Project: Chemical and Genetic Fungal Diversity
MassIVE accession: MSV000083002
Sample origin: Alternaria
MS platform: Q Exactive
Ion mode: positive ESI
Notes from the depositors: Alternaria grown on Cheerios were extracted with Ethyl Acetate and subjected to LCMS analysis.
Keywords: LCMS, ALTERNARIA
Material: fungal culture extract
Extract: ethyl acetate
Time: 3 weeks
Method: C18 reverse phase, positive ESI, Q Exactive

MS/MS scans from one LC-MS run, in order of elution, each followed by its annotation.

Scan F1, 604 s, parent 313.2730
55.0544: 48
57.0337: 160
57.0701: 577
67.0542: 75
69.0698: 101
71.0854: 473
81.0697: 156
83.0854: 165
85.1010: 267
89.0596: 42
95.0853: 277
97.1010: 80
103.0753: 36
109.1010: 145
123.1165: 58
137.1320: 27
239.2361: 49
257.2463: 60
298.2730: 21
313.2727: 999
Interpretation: The ion is C19H37O3+. Class: Glycerolipids.
Peak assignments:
  55.0544 C4H7+
  57.0337 C3H5O+
  57.0701 C4H9+
  67.0542 C5H7+
  69.0698 C5H9+
  71.0854 C5H11+
  81.0697 C6H9+
  83.0854 C6H11+
  85.1010 C6H13+
  95.0853 C7H11+
  97.1010 C7H13+
  103.0753 C5H11O2+
  109.1010 C8H13+
  137.1320 C10H17+
  239.2361 C16H31O+ (C3H6O2 lost)
  257.2463 C16H33O2+ (C3H4O lost)
  313.2727 C19H37O3+ precursor

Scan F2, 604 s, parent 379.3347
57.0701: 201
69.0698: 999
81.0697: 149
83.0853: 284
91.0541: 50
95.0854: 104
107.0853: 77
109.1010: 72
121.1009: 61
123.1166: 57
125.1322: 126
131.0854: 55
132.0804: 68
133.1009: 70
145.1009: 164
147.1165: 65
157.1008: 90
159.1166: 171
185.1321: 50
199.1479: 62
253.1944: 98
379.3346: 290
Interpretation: The ion is C28H43+. Class: Steroids and steroid derivatives.
Peak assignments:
  57.0701 C4H9+
  69.0698 C5H9+
  81.0697 C6H9+
  83.0853 C6H11+
  91.0541 C7H7+
  95.0854 C7H11+
  107.0853 C8H11+
  109.1010 C8H13+
  125.1322 C9H17+
  131.0854 C10H11+
  145.1009 C11H13+
  147.1165 C11H15+
  157.1008 C12H13+
  159.1166 C12H15+
  185.1321 C14H17+
  199.1479 C15H19+
  253.1944 C19H25+
  379.3346 C28H43+ precursor
Possible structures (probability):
  Ergosterol, CC(C)C(C)C=CC(C)C1CCC2C3=CC=C4CC(O)CCC4(C)C3CCC21C as [M+H-H2O]+, p=0.26
  CC(C)C(C)C=CC(C)C1CCC2C3C(O)C=C4CC(O)CCC4(C)C3CCC12C as [M+H-2H2O]+, p=0.08
  CC1=C(C=CC2=CCCC3(C)C2CCC3C(C)C=CC(C)C(C)C)CC(O)CC1 as [M+H-H2O]+, p=0.04
  ergosta-7,22-diene-3beta,6beta-diol, CC(C)C(C)C=CC(C)C1CCC2C3=CC(O)C4CC(O)CCC4(C)C3CCC21C as [M+H-2H2O]+, p=0.03
  not listed, p=0.59

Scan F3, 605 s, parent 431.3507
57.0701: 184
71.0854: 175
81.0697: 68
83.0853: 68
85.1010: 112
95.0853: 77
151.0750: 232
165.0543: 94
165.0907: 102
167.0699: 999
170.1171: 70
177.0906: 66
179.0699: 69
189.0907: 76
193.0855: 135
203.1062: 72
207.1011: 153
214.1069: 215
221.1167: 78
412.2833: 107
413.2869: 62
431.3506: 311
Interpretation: The ion is C28H47O3+. Class: Prenol lipids.
Peak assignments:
  57.0701 C4H9+
  71.0854 C5H11+
  81.0697 C6H9+
  83.0853 C6H11+
  85.1010 C6H13+
  95.0853 C7H11+
  151.0750 C9H11O2+
  165.0543 C9H9O3+
  165.0907 C10H13O2+
  167.0699 C9H11O3+
  177.0906 C11H13O2+
  179.0699 C10H11O3+
  189.0907 C12H13O2+
  193.0855 C11H13O3+
  203.1062 C13H15O2+
  207.1011 C12H15O3+
  221.1167 C13H17O3+
  431.3506 C28H47O3+ precursor

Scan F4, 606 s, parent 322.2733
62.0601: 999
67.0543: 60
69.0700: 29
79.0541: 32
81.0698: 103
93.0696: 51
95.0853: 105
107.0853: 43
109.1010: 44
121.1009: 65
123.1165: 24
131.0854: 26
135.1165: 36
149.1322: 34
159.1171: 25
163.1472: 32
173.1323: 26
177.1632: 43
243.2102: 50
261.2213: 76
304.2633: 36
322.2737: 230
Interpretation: The ion is C20H36NO2+. Class: Organonitrogen compounds.
Peak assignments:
  62.0601 C2H8NO+
  67.0543 C5H7+
  81.0698 C6H9+
  93.0696 C7H9+
  95.0853 C7H11+
  107.0853 C8H11+
  109.1010 C8H13+
  177.1632 C13H21+
  243.2102 C18H27+ (C2H9NO2 lost)
  261.2213 C18H29O+ (C2H7NO lost)
  322.2737 C20H36NO2+ precursor

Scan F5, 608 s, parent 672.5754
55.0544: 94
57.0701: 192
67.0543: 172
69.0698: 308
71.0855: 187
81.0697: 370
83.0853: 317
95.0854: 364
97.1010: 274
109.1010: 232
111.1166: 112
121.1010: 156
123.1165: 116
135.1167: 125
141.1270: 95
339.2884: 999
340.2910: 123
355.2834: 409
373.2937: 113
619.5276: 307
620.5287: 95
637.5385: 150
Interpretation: The ion is C39H78NO7+. Class: Glycerolipids.
Peak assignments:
  55.0544 C4H7+
  57.0701 C4H9+
  67.0543 C5H7+
  69.0698 C5H9+
  71.0855 C5H11+
  81.0697 C6H9+
  83.0853 C6H11+
  95.0854 C7H11+
  97.1010 C7H13+
  109.1010 C8H13+
  111.1166 C8H15+
  135.1167 C10H15+
  141.1270 C9H17O+
  339.2884 C21H39O3+
  355.2834 C21H39O4+
  373.2937 C21H41O5+
  619.5276 C39H71O5+ (2 H2O + NH3 lost)
  637.5385 C39H73O6+ (H2O + NH3 lost)

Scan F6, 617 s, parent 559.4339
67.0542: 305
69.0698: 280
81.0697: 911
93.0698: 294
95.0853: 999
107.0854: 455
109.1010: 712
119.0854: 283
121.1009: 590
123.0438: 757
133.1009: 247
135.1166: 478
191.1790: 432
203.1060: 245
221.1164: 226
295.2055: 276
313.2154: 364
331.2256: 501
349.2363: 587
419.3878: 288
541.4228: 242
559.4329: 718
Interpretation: The ion is C35H59O5+.
Peak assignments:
  67.0542 C5H7+
  69.0698 C5H9+
  81.0697 C6H9+
  93.0698 C7H9+
  95.0853 C7H11+
  107.0854 C8H11+
  109.1010 C8H13+
  119.0854 C9H11+
  123.0438 C7H7O2+
  135.1166 C10H15+
  191.1790 C14H23+
  203.1060 C13H15O2+
  221.1164 C13H17O3+
  295.2055 C21H27O+
  313.2154 C21H29O2+
  331.2256 C21H31O3+
  349.2363 C21H33O4+
  419.3878 C28H51O2+
  541.4228 C35H57O4+ (H2O lost)
  559.4329 C35H59O5+ precursor

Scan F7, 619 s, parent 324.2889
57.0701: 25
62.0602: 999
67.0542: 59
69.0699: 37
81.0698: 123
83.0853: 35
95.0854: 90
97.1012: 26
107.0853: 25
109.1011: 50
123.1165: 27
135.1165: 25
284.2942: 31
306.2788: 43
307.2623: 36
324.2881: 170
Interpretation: The ion is C20H38NO2+. Class: Organonitrogen compounds.
Peak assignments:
  62.0602 C2H8NO+
  67.0542 C5H7+
  81.0698 C6H9+
  95.0854 C7H11+
  109.1011 C8H13+
  306.2788 C20H36NO+ (H2O lost)
  324.2881 C20H38NO2+ precursor

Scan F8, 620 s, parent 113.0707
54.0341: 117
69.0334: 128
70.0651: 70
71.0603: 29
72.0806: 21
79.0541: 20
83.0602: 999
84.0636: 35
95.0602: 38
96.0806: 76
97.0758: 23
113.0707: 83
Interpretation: The ion is C5H9N2O+.
Peak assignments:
  54.0341 C3H4N+ (C2H5NO lost)
  69.0334 C4H5O+ (CH4N2 lost)
  70.0651 C4H8N+ (HNCO lost)
  83.0602 C4H7N2+ (CH2O lost)
  113.0707 C5H9N2O+ precursor

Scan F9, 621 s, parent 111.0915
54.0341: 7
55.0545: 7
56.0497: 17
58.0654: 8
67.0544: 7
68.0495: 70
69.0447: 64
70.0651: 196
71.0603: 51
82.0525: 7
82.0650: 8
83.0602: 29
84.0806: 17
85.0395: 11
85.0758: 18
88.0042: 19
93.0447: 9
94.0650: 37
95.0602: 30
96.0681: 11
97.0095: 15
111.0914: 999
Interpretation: The ion is C6H11N2+.
Peak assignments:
  56.0497 C3H6N+ (C3H5N lost)
  58.0654 C3H8N+ (C3H3N lost)
  68.0495 C4H6N+ (C2H5N lost)
  69.0447 C3H5N2+ (C3H6 lost)
  70.0651 C4H8N+ (C2H3N lost)
  71.0603 C3H7N2+ (C3H4 lost)
  83.0602 C4H7N2+ (C2H4 lost)
  84.0806 C5H10N+ (HCN lost)
  85.0758 C4H9N2+ (C2H2 lost)
  94.0650 C6H8N+ (NH3 lost)
  95.0602 C5H7N2+ (CH4 lost)
  111.0914 C6H11N2+ precursor

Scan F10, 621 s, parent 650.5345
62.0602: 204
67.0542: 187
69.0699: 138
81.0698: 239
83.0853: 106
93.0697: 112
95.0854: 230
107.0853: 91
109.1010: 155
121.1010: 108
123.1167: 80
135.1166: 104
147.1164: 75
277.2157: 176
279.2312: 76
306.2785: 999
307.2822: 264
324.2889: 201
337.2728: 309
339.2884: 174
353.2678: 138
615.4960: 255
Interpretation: The ion is C39H72NO6+. Class: Glycerolipids.
Peak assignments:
  67.0542 C5H7+
  69.0699 C5H9+
  81.0698 C6H9+
  83.0853 C6H11+
  93.0697 C7H9+
  95.0854 C7H11+
  107.0853 C8H11+
  109.1010 C8H13+
  135.1166 C10H15+
  147.1164 C11H15+
  277.2157 C18H29O2+
  279.2312 C18H31O2+
  306.2785 C20H36NO+
  324.2889 C20H38NO2+
  337.2728 C21H37O3+
  339.2884 C21H39O3+
  353.2678 C21H37O4+
  615.4960 C39H67O5+ (H2O + NH3 lost)

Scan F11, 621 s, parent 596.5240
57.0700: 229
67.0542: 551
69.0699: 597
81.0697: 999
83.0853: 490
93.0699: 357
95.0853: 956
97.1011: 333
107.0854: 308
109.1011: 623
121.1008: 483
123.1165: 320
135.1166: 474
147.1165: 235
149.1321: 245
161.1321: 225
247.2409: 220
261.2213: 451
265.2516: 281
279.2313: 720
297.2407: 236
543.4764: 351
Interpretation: Likely formula C36H66O5 ([M+NH4]+, ion C36H70NO5+). Class: Fatty Acyls.
Peak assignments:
  57.0700 C4H9+
  67.0542 C5H7+
  69.0699 C5H9+
  81.0697 C6H9+
  83.0853 C6H11+
  93.0699 C7H9+
  95.0853 C7H11+
  97.1011 C7H13+
  107.0854 C8H11+
  109.1011 C8H13+
  135.1166 C10H15+
  147.1165 C11H15+
  149.1321 C11H17+
  161.1321 C12H17+
  247.2409 C18H31+
  261.2213 C18H29O+
  265.2516 C18H33O+
  279.2313 C18H31O2+
  543.4764 C36H63O3+ (2 H2O + NH3 lost)

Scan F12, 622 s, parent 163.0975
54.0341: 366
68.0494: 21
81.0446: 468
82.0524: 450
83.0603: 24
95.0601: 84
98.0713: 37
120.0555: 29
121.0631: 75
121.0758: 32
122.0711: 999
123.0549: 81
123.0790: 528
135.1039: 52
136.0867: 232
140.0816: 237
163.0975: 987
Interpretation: The ion is C8H11N4+.
Peak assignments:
  54.0341 C3H4N+
  81.0446 C4H5N2+ (C4H6N2 lost)
  95.0601 C5H7N2+ (C3H4N2 lost)
  122.0711 C6H8N3+ (C2H3N lost)
  123.0790 C6H9N3+•
  136.0867 C7H10N3+ (HCN lost)
  163.0975 C8H11N4+ precursor

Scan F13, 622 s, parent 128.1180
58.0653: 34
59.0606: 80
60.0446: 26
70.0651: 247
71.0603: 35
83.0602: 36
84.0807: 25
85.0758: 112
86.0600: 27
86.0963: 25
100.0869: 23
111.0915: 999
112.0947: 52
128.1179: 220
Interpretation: The ion is C6H14N3+.
Peak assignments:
  59.0606 C2H7N2+ (C4H7N lost)
  70.0651 C4H8N+ (C2H6N2 lost)
  85.0758 C4H9N2+ (C2H5N lost)
  111.0915 C6H11N2+ (NH3 lost)
  128.1179 C6H14N3+ precursor
Possible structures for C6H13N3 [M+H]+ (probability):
  2-(2-methyl-4,5-dihydroimidazol-1-yl)ethanamine, CC1=NCCN1CCN, p=0.10
  not listed, p=0.90

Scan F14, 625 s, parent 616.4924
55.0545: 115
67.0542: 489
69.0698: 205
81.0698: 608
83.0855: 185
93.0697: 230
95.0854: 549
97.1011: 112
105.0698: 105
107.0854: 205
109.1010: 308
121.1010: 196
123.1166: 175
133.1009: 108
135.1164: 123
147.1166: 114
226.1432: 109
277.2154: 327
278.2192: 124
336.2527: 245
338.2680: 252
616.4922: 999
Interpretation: Ion formula probably C38H66NO5+.
Peak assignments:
  55.0545 C4H7+
  67.0542 C5H7+
  69.0698 C5H9+
  81.0698 C6H9+
  83.0855 C6H11+
  93.0697 C7H9+
  95.0854 C7H11+
  97.1011 C7H13+
  105.0698 C8H9+
  107.0854 C8H11+
  109.1010 C8H13+
  135.1164 C10H15+
  147.1166 C11H15+
  226.1432 C12H20NO3+
  277.2154 C18H29O2+
  336.2527 C20H34NO3+
  338.2680 C20H36NO3+
  616.4922 C38H66NO5+ precursor

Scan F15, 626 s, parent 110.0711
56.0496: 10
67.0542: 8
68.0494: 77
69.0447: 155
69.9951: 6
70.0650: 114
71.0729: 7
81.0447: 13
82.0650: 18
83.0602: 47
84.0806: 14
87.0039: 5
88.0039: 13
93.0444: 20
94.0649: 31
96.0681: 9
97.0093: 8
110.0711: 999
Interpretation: The ion is C5H8N3+.
Peak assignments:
  56.0496 C3H6N+ (C2H2N2 lost)
  68.0494 C4H6N+ (CH2N2 lost)
  69.0447 C3H5N2+ (C2H3N lost)
  70.0650 C4H8N+ (CN2 lost)
  81.0447 C4H5N2+ (CH3N lost)
  83.0602 C4H7N2+ (HCN lost)
  93.0444 C5H5N2+ (NH3 lost)
  110.0711 C5H8N3+ precursor

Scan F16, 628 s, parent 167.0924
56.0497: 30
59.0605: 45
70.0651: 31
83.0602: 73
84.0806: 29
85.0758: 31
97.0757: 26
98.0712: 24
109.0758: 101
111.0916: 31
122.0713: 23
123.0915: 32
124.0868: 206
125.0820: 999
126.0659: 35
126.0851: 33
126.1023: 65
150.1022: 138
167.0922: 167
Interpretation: Likely formula C7H10N4O ([M+H]+, ion C7H11N4O+). Class: Organonitrogen compounds.
Peak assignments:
  59.0605 C2H7N2+
  83.0602 C4H7N2+ (C3H4N2O lost)
  109.0758 C6H9N2+ (CH2N2O lost)
  124.0868 C6H10N3+ (HNCO lost)
  125.0820 C5H9N4+ (C2H2O lost)
  167.0922 C7H11N4O+ precursor
Possible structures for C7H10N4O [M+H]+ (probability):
  CC(=O)Nc1nc(C)nc(C)n1 (in silico), p=0.06
  CC(=O)Nc1nnc(C)c(C)n1 (in silico), p=0.05
  N-[6-(methylamino)pyrimidin-4-yl]acetamide, CNc1cc(NC(C)=O)ncn1, p=0.04
  not listed, p=0.85

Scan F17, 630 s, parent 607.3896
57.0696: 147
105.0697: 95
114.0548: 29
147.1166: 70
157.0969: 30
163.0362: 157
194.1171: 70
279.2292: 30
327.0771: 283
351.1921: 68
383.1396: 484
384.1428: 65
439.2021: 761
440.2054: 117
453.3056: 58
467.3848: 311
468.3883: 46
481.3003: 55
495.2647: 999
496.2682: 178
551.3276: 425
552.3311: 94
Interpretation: Likely formula C38H55O4P ([M+H]+, ion C38H56O4P+). Class: Organic phosphoric acids and derivatives.
Peak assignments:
  57.0696 C4H9+
  105.0697 C8H9+
  147.1166 C11H15+
  327.0771 C18H16O4P+
  383.1396 C22H24O4P+
  439.2021 C26H32O4P+
  495.2647 C30H40O4P+
  551.3276 C34H48O4P+ (C4H8 lost)
Possible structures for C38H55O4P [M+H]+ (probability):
  CC(C)(C)c1ccc(OP(=O)(Oc2ccc(C(C)(C)C)cc2C(C)(C)C)Oc2ccc(C(C)(C)C)cc2C(C)(C)C)cc1 (in silico), p=0.15
  (2-tert-butylphenyl) bis(2,4-ditert-butylphenyl) phosphate, CC(C)(C)c1ccc(OP(=O)(Oc2ccccc2C(C)(C)C)Oc2ccc(C(C)(C)C)cc2C(C)(C)C)c(C(C)(C)C)c1, p=0.14
  not listed, p=0.71

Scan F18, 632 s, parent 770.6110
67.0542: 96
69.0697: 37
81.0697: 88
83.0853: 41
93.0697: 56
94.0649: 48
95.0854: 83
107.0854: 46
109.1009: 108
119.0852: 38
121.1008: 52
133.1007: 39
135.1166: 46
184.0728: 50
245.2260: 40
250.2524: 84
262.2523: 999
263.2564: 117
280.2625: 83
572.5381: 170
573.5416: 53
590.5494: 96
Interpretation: Likely formula C44H83NO9 ([M+H]+, ion C44H84NO9+). Class: Sphingolipids.
Peak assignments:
  67.0542 C5H7+
  81.0697 C6H9+
  83.0853 C6H11+
  93.0697 C7H9+
  94.0649 C6H8N+
  95.0854 C7H11+
  107.0854 C8H11+
  109.1009 C8H13+
  135.1166 C10H15+
  250.2524 C17H32N+
  262.2523 C18H32N+
  280.2625 C18H34NO+
  572.5381 C38H70NO2+
  590.5494 C38H72NO3+

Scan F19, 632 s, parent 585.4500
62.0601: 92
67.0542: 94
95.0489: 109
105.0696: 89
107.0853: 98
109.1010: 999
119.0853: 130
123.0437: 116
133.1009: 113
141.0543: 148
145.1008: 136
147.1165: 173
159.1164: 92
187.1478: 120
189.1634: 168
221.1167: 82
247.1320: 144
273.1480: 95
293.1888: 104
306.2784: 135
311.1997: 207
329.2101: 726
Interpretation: Ion formula probably C37H61O5+.
Peak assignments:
  67.0542 C5H7+
  95.0489 C6H7O+
  105.0696 C8H9+
  107.0853 C8H11+
  109.1010 C8H13+
  119.0853 C9H11+
  123.0437 C7H7O2+
  141.0543 C7H9O3+
  145.1008 C11H13+
  147.1165 C11H15+
  159.1164 C12H15+
  187.1478 C14H19+
  189.1634 C14H21+
  221.1167 C13H17O3+
  247.1320 C15H19O3+
  273.1480 C17H21O3+
  293.1888 C21H25O+
  311.1997 C21H27O2+
  329.2101 C21H29O3+

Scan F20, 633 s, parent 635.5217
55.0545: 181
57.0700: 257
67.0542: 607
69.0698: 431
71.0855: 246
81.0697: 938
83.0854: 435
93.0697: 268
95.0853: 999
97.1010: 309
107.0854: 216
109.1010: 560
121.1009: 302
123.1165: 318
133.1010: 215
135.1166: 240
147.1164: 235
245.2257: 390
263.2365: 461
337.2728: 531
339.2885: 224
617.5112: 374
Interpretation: Likely formula C39H70O6 ([M+H]+, ion C39H71O6+). Another ion of the same compound would help confirm this.
Peak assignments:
  55.0545 C4H7+
  57.0700 C4H9+
  67.0542 C5H7+
  69.0698 C5H9+
  71.0855 C5H11+
  81.0697 C6H9+
  83.0854 C6H11+
  93.0697 C7H9+
  95.0853 C7H11+
  97.1010 C7H13+
  107.0854 C8H11+
  109.1010 C8H13+
  135.1166 C10H15+
  147.1164 C11H15+
  245.2257 C18H29+
  263.2365 C18H31O+
  337.2728 C21H37O3+
  339.2885 C21H39O3+
  617.5112 C39H69O5+ (H2O lost)

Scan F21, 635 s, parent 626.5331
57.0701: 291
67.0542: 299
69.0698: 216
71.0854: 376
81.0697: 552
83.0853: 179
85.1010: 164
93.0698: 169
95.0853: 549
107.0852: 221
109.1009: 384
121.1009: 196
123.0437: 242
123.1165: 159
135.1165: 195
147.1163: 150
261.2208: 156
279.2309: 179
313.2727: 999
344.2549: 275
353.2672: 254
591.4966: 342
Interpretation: Likely formula C37H68O6 ([M+NH4]+, ion C37H72NO6+). Class: Glycerolipids.
Peak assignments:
  57.0701 C4H9+
  67.0542 C5H7+
  69.0698 C5H9+
  71.0854 C5H11+
  81.0697 C6H9+
  83.0853 C6H11+
  85.1010 C6H13+
  93.0698 C7H9+
  95.0853 C7H11+
  107.0852 C8H11+
  109.1009 C8H13+
  123.0437 C7H7O2+
  135.1165 C10H15+
  147.1163 C11H15+
  261.2208 C18H29O+
  279.2309 C18H31O2+
  313.2727 C19H37O3+
  353.2672 C21H37O4+
  591.4966 C37H67O5+ (H2O + NH3 lost)

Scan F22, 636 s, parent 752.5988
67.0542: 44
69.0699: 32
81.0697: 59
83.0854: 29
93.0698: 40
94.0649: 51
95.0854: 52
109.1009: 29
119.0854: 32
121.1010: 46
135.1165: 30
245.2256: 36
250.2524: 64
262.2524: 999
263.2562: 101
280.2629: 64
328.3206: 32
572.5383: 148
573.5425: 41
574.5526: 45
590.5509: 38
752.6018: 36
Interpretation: Ion formula probably C44H82NO8+. Class: Sphingolipids.
Peak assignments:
  67.0542 C5H7+
  81.0697 C6H9+
  93.0698 C7H9+
  94.0649 C6H8N+
  95.0854 C7H11+
  250.2524 C17H32N+
  262.2524 C18H32N+
  280.2629 C18H34NO+
  572.5383 C38H70NO2+
  574.5526 C38H72NO2+
  752.6018 C44H82NO8+ precursor

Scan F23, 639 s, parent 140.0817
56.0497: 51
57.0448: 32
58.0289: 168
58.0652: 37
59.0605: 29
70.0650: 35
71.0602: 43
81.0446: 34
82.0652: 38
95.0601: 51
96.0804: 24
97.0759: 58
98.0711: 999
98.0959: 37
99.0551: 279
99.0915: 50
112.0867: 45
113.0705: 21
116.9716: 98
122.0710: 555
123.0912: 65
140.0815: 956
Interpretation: Likely formula C6H9N3O ([M+H]+, ion C6H10N3O+).
Peak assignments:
  56.0497 C3H6N+ (C3H4N2O lost)
  58.0289 C2H4NO+ (C4H6N2 lost)
  71.0602 C3H7N2+ (C3H3NO lost)
  95.0601 C5H7N2+ (CH3NO lost)
  97.0759 C5H9N2+ (HNCO lost)
  98.0711 C4H8N3+ (C2H2O lost)
  99.0551 C4H7N2O+ (C2H3N lost)
  112.0867 C5H10N3+ (CO lost)
  122.0710 C6H8N3+ (H2O lost)
  140.0815 C6H10N3O+ precursor

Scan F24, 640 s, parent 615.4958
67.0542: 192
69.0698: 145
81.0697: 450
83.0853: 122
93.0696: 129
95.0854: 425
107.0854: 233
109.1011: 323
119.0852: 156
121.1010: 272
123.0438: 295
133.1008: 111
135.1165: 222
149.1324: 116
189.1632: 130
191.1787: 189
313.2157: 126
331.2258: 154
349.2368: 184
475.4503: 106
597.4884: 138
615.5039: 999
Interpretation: Level 3: related to DG 36:6, with +H2 (+2.0157 Da). So [M+H]+ of C39H66O5. The formula is firmer than the structure.
Peak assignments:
  67.0542 C5H7+
  69.0698 C5H9+
  81.0697 C6H9+
  83.0853 C6H11+
  93.0696 C7H9+
  95.0854 C7H11+
  107.0854 C8H11+
  109.1011 C8H13+
  119.0852 C9H11+
  135.1165 C10H15+
  149.1324 C11H17+
  189.1632 C14H21+
  191.1787 C14H23+
  615.5039 C39H67O5+ precursor

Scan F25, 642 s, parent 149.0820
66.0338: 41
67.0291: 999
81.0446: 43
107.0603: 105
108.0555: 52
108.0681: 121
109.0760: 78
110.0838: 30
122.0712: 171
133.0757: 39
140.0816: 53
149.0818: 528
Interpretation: The ion is C7H9N4+.
Peak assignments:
  66.0338 C4H4N+ (C3H5N3 lost)
  67.0291 C3H3N2+ (C4H6N2 lost)
  81.0446 C4H5N2+ (C3H4N2 lost)
  107.0603 C6H7N2+ (CH2N2 lost)
  108.0555 C5H6N3+ (C2H3N lost)
  108.0681 C6H8N2+•
  109.0760 C6H9N2+ (CN2 lost)
  122.0712 C6H8N3+ (HCN lost)
  149.0818 C7H9N4+ precursor
